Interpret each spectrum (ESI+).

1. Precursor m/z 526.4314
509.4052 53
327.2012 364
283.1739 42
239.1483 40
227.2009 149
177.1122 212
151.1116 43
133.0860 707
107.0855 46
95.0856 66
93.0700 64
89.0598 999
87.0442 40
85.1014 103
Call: Likely formula C27H56O8 ([M+NH4]+, ion C27H60NO8+). Class: Organooxygen compounds. Confidence 0.96. tR 661 s.
Possible structures for C27H56O8 [M+NH4]+ (probability): 0.19 CCCCCCCCCCCCCOCCOCCOCCOCCOCCOCCOCCO; 0.10 CCCCCCCCCCCC(C)OCCOCCOCCOCCOCCOCCOCCO (in silico); 0.71 other
Fragment ions: 85.1014 C6H13+; 87.0442 C4H7O2+; 93.0700 C7H9+; 95.0856 C7H11+; 107.0855 C8H11+; 151.1116 C10H15O+; 227.2009 C14H27O2+; 239.1483 C10H23O6+; 327.2012 C14H31O8+; 509.4052 C27H57O8+

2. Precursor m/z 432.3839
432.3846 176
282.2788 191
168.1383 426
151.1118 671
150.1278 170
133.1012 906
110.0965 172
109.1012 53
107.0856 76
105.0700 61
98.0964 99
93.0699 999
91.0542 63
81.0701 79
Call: Likely formula C28H49NO2 ([M+H]+, ion C28H50NO2+). Confidence 0.77. tR 703 s.
Fragment ions: 81.0701 C6H9+; 91.0542 C7H7+; 93.0699 C7H9+; 98.0964 C6H12N+; 105.0700 C8H9+; 107.0856 C8H11+; 109.1012 C8H13+; 110.0965 C7H12N+; 133.1012 C10H13+; 150.1278 C10H16N+; 151.1118 C10H15O+; 168.1383 C10H18NO+; 282.2788 C18H36NO+; 432.3846 precursor

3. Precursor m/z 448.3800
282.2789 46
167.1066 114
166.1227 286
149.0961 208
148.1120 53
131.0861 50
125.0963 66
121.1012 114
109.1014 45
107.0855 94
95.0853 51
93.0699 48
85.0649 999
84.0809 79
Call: Ion formula C28H50NO3+; adduct and structure open. Confidence 0.99. tR 680 s.
Fragment ions: 84.0809 C5H10N+; 85.0649 C5H9O+; 93.0699 C7H9+; 95.0853 C7H11+; 107.0855 C8H11+; 109.1014 C8H13+; 121.1012 C9H13+; 125.0963 C8H13O+; 131.0861 C10H11+; 148.1120 C10H14N+; 149.0961 C10H13O+; 166.1227 C10H16NO+; 167.1066 C10H15O2+; 282.2789 C18H36NO+

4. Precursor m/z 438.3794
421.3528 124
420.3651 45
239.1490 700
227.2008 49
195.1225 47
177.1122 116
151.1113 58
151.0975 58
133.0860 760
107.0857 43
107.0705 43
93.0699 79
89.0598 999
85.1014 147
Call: Likely formula C23H48O6 ([M+NH4]+, ion C23H52NO6+). Confidence 0.96. tR 661 s.
Possible structures for C23H48O6 [M+NH4]+ (probability): 0.30 2-[2-[2-[2-(2-tridecoxyethoxy)ethoxy]ethoxy]ethoxy]ethanol, CCCCCCCCCCCCCOCCOCCOCCOCCOCCO; 0.70 other
Fragment ions: 85.1014 C6H13+; 93.0699 C7H9+; 107.0705 C4H11O3+; 107.0857 C8H11+; 151.1113 C10H15O+; 195.1225 C8H19O5+; 227.2008 C14H27O2+; 239.1490 C10H23O6+; 421.3528 C23H49O6+

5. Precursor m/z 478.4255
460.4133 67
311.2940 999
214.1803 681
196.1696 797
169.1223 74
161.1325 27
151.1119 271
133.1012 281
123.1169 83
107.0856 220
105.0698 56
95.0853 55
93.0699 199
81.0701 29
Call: Best ion formula, uncertain: C30H56NO3+. Confidence 0.80. tR 717 s.
Fragment ions: 93.0699 C7H9+; 95.0853 C7H11+; 105.0698 C8H9+; 107.0856 C8H11+; 123.1169 C9H15+; 133.1012 C10H13+; 151.1119 C10H15O+; 169.1223 C10H17O2+; 196.1696 C12H22NO+; 214.1803 C12H24NO2+; 311.2940 C20H39O2+; 460.4133 C30H54NO2+

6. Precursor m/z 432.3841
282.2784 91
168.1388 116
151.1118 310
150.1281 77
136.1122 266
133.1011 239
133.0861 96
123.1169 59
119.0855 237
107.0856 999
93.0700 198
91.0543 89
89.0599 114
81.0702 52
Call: Ion formula C28H50NO2+; adduct and structure open. Confidence 0.99. tR 727 s.
Fragment ions: 81.0702 C6H9+; 91.0543 C7H7+; 93.0700 C7H9+; 107.0856 C8H11+; 119.0855 C9H11+; 123.1169 C9H15+; 133.1011 C10H13+; 136.1122 C9H14N+; 150.1281 C10H16N+; 151.1118 C10H15O+; 168.1388 C10H18NO+; 282.2784 C18H36NO+

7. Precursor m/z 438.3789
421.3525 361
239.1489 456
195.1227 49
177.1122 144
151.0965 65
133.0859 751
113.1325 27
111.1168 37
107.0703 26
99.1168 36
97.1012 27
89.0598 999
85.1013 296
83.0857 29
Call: Likely formula C23H48O6 ([M+NH4]+, ion C23H52NO6+). Class: Organooxygen compounds. Confidence 0.99. tR 654 s.
Possible structures for C23H48O6 [M+NH4]+ (probability): 0.30 2-[2-[2-[2-(2-tridecoxyethoxy)ethoxy]ethoxy]ethoxy]ethanol, CCCCCCCCCCCCCOCCOCCOCCOCCOCCO; 0.70 other
Fragment ions: 85.1013 C6H13+; 151.0965 C6H15O4+; 195.1227 C8H19O5+; 239.1489 C10H23O6+; 421.3525 C23H49O6+

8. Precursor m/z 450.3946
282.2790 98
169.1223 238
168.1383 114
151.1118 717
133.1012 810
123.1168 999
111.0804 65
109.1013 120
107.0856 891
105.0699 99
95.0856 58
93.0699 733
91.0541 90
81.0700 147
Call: Ion formula C28H52NO3+; adduct and structure open. Confidence 0.99. tR 688 s.
Fragment ions: 81.0700 C6H9+; 91.0541 C7H7+; 93.0699 C7H9+; 95.0856 C7H11+; 105.0699 C8H9+; 107.0856 C8H11+; 109.1013 C8H13+; 111.0804 C7H11O+; 123.1168 C9H15+; 133.1012 C10H13+; 151.1118 C10H15O+; 168.1383 C10H18NO+; 169.1223 C10H17O2+; 282.2790 C18H36NO+

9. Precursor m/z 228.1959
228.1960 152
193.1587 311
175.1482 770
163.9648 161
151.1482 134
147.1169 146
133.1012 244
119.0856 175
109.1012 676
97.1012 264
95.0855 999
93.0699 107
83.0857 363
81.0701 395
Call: Ion formula C13H26NO2+; adduct and structure open. Class: Fatty Acyls. Confidence 1.00. tR 676 s.
Fragment ions: 81.0701 C6H9+; 83.0857 C6H11+; 93.0699 C7H9+; 95.0855 C7H11+; 97.1012 C7H13+; 109.1012 C8H13+; 119.0856 C9H11+; 133.1012 C10H13+; 147.1169 C11H15+; 151.1482 C11H19+; 175.1482 C13H19+; 193.1587 C13H21O+; 228.1960 precursor

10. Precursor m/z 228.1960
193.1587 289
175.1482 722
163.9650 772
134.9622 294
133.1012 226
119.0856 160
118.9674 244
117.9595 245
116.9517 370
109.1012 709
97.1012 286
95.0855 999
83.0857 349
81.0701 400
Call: Ion formula C13H26NO2+; adduct and structure open. Confidence 0.99. tR 693 s.
Fragment ions: 81.0701 C6H9+; 83.0857 C6H11+; 95.0855 C7H11+; 97.1012 C7H13+; 109.1012 C8H13+; 119.0856 C9H11+; 133.1012 C10H13+; 175.1482 C13H19+; 193.1587 C13H21O+

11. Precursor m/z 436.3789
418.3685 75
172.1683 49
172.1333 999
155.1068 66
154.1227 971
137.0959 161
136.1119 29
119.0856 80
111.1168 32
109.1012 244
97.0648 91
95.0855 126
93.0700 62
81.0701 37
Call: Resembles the [M+H]+ spectrum of FA 18:1 amide of gamma-aminobutyric acid (m/z 368.3159); the precursor differs by +C5H8. So [M+H]+ of C27H49NO3. The link is tentative. tR 689 s.
Fragment ions: 81.0701 C6H9+; 93.0700 C7H9+; 95.0855 C7H11+; 109.1012 C8H13+; 137.0959 C9H13O+; 154.1227 C9H16NO+; 155.1068 C9H15O2+; 172.1333 C9H18NO2+

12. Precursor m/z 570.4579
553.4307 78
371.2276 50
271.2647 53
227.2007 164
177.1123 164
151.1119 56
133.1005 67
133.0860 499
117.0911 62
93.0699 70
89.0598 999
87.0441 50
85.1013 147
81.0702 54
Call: Likely formula C29H60O9 ([M+NH4]+, ion C29H64NO9+). Class: Organooxygen compounds. Confidence 0.94. tR 665 s.
Possible structures for C29H60O9 [M+NH4]+ (probability): 0.30 CCCCCCCCCCCCCOCCOCCOCCOCCOCCOCCOCCOCCO; 0.07 CC(C)CCCCCCCCCCOCCOCCOCCOCCOCCOCCOCCOCCO; 0.63 other
Fragment ions: 81.0702 C6H9+; 85.1013 C6H13+; 87.0441 C4H7O2+; 89.0598 C4H9O2+; 93.0699 C7H9+; 117.0911 C6H13O2+; 133.0860 C6H13O3+; 133.1005 C10H13+; 151.1119 C10H15O+; 177.1123 C8H17O4+; 227.2007 C14H27O2+; 371.2276 C16H35O9+; 553.4307 C29H61O9+

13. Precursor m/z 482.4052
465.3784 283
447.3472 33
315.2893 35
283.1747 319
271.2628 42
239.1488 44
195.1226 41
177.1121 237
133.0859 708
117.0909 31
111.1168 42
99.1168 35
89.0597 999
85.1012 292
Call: Likely formula C25H52O7 ([M+NH4]+, ion C25H56NO7+). Class: Organooxygen compounds. Confidence 0.99. tR 652 s.
Possible structures for C25H52O7 [M+NH4]+ (probability): 0.30 CCCCCCCCCCCCCOCCOCCOCCOCCOCCOCCO; 0.09 CC(C)CCCCCCCCCCOCCOCCOCCOCCOCCOCCO; 0.61 other
Fragment ions: 85.1012 C6H13+; 111.1168 C8H15+; 195.1226 C8H19O5+; 239.1488 C10H23O6+; 283.1747 C12H27O7+; 465.3784 C25H53O7+

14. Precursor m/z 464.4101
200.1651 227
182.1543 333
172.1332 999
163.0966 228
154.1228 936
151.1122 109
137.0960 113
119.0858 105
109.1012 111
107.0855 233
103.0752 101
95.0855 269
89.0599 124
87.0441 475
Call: Likely formula C29H53NO3 ([M+H]+, ion C29H54NO3+). Class: Carboxylic acids and derivatives. Confidence 0.87. tR 715 s.
Fragment ions: 87.0441 C4H7O2+; 95.0855 C7H11+; 103.0752 C5H11O2+; 107.0855 C8H11+; 109.1012 C8H13+; 119.0858 C9H11+; 137.0960 C9H13O+; 151.1122 C10H15O+; 154.1228 C9H16NO+; 172.1332 C9H18NO2+; 182.1543 C11H20NO+; 200.1651 C11H22NO2+

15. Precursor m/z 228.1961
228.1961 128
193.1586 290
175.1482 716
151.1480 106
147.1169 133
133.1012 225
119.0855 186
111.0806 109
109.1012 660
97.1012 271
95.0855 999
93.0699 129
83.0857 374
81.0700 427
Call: Ion formula C13H26NO2+; adduct and structure open. Class: Fatty Acyls. Confidence 1.00. tR 670 s.
Fragment ions: 81.0700 C6H9+; 83.0857 C6H11+; 93.0699 C7H9+; 95.0855 C7H11+; 97.1012 C7H13+; 109.1012 C8H13+; 111.0806 C7H11O+; 119.0855 C9H11+; 133.1012 C10H13+; 147.1169 C11H15+; 151.1480 C11H19+; 175.1482 C13H19+; 193.1586 C13H21O+; 228.1961 precursor

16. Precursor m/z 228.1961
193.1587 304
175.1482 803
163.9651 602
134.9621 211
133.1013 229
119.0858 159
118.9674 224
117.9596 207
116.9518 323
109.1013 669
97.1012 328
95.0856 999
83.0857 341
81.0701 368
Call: Ion formula C13H26NO2+; adduct and structure open. Confidence 0.99. tR 688 s.
Fragment ions: 81.0701 C6H9+; 83.0857 C6H11+; 95.0856 C7H11+; 97.1012 C7H13+; 109.1013 C8H13+; 119.0858 C9H11+; 133.1013 C10H13+; 175.1482 C13H19+; 193.1587 C13H21O+

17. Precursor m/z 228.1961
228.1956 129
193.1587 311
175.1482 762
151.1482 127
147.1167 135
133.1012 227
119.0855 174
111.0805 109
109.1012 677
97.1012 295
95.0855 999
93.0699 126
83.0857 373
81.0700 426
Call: Ion formula C13H26NO2+; adduct and structure open. Class: Fatty Acyls. Confidence 1.00. tR 664 s.
Fragment ions: 81.0700 C6H9+; 83.0857 C6H11+; 93.0699 C7H9+; 95.0855 C7H11+; 97.1012 C7H13+; 109.1012 C8H13+; 111.0805 C7H11O+; 119.0855 C9H11+; 133.1012 C10H13+; 147.1167 C11H15+; 151.1482 C11H19+; 175.1482 C13H19+; 193.1587 C13H21O+; 228.1956 precursor

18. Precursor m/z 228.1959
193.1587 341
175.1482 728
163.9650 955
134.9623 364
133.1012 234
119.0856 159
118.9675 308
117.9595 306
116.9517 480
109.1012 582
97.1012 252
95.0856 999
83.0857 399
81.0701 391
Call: Ion formula C13H26NO2+; adduct and structure open. Confidence 0.99. tR 708 s.
Fragment ions: 81.0701 C6H9+; 83.0857 C6H11+; 95.0856 C7H11+; 97.1012 C7H13+; 109.1012 C8H13+; 119.0856 C9H11+; 133.1012 C10H13+; 175.1482 C13H19+; 193.1587 C13H21O+

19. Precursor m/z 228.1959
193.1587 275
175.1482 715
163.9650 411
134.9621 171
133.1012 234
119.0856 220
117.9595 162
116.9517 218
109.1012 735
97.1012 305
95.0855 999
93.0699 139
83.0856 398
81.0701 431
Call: Ion formula C13H26NO2+; adduct and structure open. Confidence 1.00. tR 683 s.
Fragment ions: 81.0701 C6H9+; 83.0856 C6H11+; 93.0699 C7H9+; 95.0855 C7H11+; 97.1012 C7H13+; 109.1012 C8H13+; 119.0856 C9H11+; 133.1012 C10H13+; 175.1482 C13H19+; 193.1587 C13H21O+

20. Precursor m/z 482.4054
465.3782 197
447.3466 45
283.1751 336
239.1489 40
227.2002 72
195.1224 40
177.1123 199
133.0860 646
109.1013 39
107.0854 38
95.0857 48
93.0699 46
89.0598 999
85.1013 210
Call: Likely formula C25H52O7 ([M+NH4]+, ion C25H56NO7+). Class: Organooxygen compounds. Confidence 0.97. tR 658 s.
Possible structures for C25H52O7 [M+NH4]+ (probability): 0.30 CCCCCCCCCCCCCOCCOCCOCCOCCOCCOCCO; 0.09 CC(C)CCCCCCCCCCOCCOCCOCCOCCOCCOCCO; 0.61 other
Fragment ions: 85.1013 C6H13+; 93.0699 C7H9+; 95.0857 C7H11+; 195.1224 C8H19O5+; 227.2002 C14H27O2+; 239.1489 C10H23O6+; 283.1751 C12H27O7+; 465.3782 C25H53O7+

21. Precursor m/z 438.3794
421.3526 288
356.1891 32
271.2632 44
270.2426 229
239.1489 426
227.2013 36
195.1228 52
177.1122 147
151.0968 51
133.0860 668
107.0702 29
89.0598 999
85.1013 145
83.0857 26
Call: Likely formula C23H48O6 ([M+NH4]+, ion C23H52NO6+). Confidence 0.97. tR 668 s.
Possible structures for C23H48O6 [M+NH4]+ (probability): 0.30 2-[2-[2-[2-(2-tridecoxyethoxy)ethoxy]ethoxy]ethoxy]ethanol, CCCCCCCCCCCCCOCCOCCOCCOCCOCCO; 0.70 other
Fragment ions: 85.1013 C6H13+; 151.0968 C6H15O4+; 195.1228 C8H19O5+; 239.1489 C10H23O6+; 421.3526 C23H49O6+

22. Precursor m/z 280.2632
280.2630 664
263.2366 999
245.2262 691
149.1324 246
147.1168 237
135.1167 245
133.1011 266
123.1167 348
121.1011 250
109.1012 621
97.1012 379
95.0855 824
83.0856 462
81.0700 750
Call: Ion formula C18H34NO+; adduct and structure open. Class: Fatty Acyls. Confidence 1.00. tR 654 s.
Fragment ions: 81.0700 C6H9+; 83.0856 C6H11+; 95.0855 C7H11+; 97.1012 C7H13+; 109.1012 C8H13+; 121.1011 C9H13+; 123.1167 C9H15+; 133.1011 C10H13+; 135.1167 C10H15+; 147.1168 C11H15+; 149.1324 C11H17+; 245.2262 C18H29+; 263.2366 C18H31O+; 280.2630 precursor

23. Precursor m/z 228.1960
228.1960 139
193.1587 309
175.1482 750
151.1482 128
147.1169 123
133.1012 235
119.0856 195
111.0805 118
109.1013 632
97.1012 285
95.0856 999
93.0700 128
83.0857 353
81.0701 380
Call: Ion formula C13H26NO2+; adduct and structure open. Class: Fatty Acyls. Confidence 1.00. tR 658 s.
Fragment ions: 81.0701 C6H9+; 83.0857 C6H11+; 93.0700 C7H9+; 95.0856 C7H11+; 97.1012 C7H13+; 109.1013 C8H13+; 111.0805 C7H11O+; 119.0856 C9H11+; 133.1012 C10H13+; 147.1169 C11H15+; 151.1482 C11H19+; 175.1482 C13H19+; 193.1587 C13H21O+; 228.1960 precursor

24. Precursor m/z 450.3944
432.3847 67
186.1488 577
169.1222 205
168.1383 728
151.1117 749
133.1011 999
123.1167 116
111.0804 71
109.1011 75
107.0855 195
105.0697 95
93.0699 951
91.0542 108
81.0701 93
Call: Ion formula C28H52NO3+; adduct and structure open. Confidence 0.99. tR 693 s.
Fragment ions: 81.0701 C6H9+; 91.0542 C7H7+; 93.0699 C7H9+; 105.0697 C8H9+; 107.0855 C8H11+; 109.1011 C8H13+; 111.0804 C7H11O+; 123.1167 C9H15+; 133.1011 C10H13+; 151.1117 C10H15O+; 168.1383 C10H18NO+; 169.1222 C10H17O2+; 186.1488 C10H20NO2+; 432.3847 C28H50NO2+

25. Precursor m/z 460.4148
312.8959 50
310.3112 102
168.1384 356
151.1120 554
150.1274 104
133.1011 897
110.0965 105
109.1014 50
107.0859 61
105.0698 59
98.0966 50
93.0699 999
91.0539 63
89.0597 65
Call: Ion formula C30H54NO2+; adduct and structure open. Confidence 0.97. tR 744 s.
Fragment ions: 91.0539 C7H7+; 93.0699 C7H9+; 98.0966 C6H12N+; 105.0698 C8H9+; 107.0859 C8H11+; 109.1014 C8H13+; 110.0965 C7H12N+; 133.1011 C10H13+; 150.1274 C10H16N+; 151.1120 C10H15O+; 168.1384 C10H18NO+; 310.3112 C20H40NO+

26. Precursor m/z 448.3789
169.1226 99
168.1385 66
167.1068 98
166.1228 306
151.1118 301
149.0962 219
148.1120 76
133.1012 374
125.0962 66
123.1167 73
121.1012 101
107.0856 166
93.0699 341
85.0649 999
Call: Ion formula C28H50NO3+; adduct and structure open. Confidence 0.99. tR 674 s.
Fragment ions: 85.0649 C5H9O+; 93.0699 C7H9+; 107.0856 C8H11+; 121.1012 C9H13+; 123.1167 C9H15+; 125.0962 C8H13O+; 133.1012 C10H13+; 148.1120 C10H14N+; 149.0962 C10H13O+; 151.1118 C10H15O+; 166.1228 C10H16NO+; 167.1068 C10H15O2+; 168.1385 C10H18NO+; 169.1226 C10H17O2+

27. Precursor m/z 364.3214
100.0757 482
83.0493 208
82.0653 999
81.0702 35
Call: Ion formula C23H42NO2+; adduct and structure open. Confidence 0.99. tR 689 s.
Fragment ions: 82.0653 C5H8N+; 83.0493 C5H7O+; 100.0757 C5H10NO+

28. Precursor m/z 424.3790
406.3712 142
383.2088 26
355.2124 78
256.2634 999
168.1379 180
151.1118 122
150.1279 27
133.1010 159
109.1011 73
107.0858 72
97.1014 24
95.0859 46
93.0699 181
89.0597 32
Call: Ion formula C26H50NO3+; adduct and structure open. Confidence 0.94. tR 676 s.
Fragment ions: 93.0699 C7H9+; 95.0859 C7H11+; 107.0858 C8H11+; 109.1011 C8H13+; 133.1010 C10H13+; 151.1118 C10H15O+; 168.1379 C10H18NO+; 256.2634 C16H34NO+

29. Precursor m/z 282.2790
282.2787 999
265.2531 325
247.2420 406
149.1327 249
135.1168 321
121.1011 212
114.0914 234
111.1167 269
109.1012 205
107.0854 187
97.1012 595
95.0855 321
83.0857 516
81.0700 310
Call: Ion formula C18H36NO+; adduct and structure open. Confidence 1.00. tR 706 s.
Fragment ions: 81.0700 C6H9+; 83.0857 C6H11+; 95.0855 C7H11+; 97.1012 C7H13+; 107.0854 C8H11+; 109.1012 C8H13+; 111.1167 C8H15+; 114.0914 C6H12NO+; 121.1011 C9H13+; 135.1168 C10H15+; 149.1327 C11H17+; 247.2420 C18H31+; 265.2531 C18H33O+; 282.2787 precursor

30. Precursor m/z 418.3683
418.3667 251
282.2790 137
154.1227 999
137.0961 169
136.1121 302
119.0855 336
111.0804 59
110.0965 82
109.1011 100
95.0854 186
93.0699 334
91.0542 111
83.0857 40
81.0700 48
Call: Best ion formula, uncertain: C27H48NO2+. Confidence 0.60. tR 703 s.
Fragment ions: 81.0700 C6H9+; 83.0857 C6H11+; 91.0542 C7H7+; 93.0699 C7H9+; 95.0854 C7H11+; 109.1011 C8H13+; 110.0965 C7H12N+; 111.0804 C7H11O+; 119.0855 C9H11+; 136.1121 C9H14N+; 137.0961 C9H13O+; 154.1227 C9H16NO+; 282.2790 C18H36NO+; 418.3667 precursor

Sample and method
Source given for the study: environmental samples
Instrument: Q Exactive
Study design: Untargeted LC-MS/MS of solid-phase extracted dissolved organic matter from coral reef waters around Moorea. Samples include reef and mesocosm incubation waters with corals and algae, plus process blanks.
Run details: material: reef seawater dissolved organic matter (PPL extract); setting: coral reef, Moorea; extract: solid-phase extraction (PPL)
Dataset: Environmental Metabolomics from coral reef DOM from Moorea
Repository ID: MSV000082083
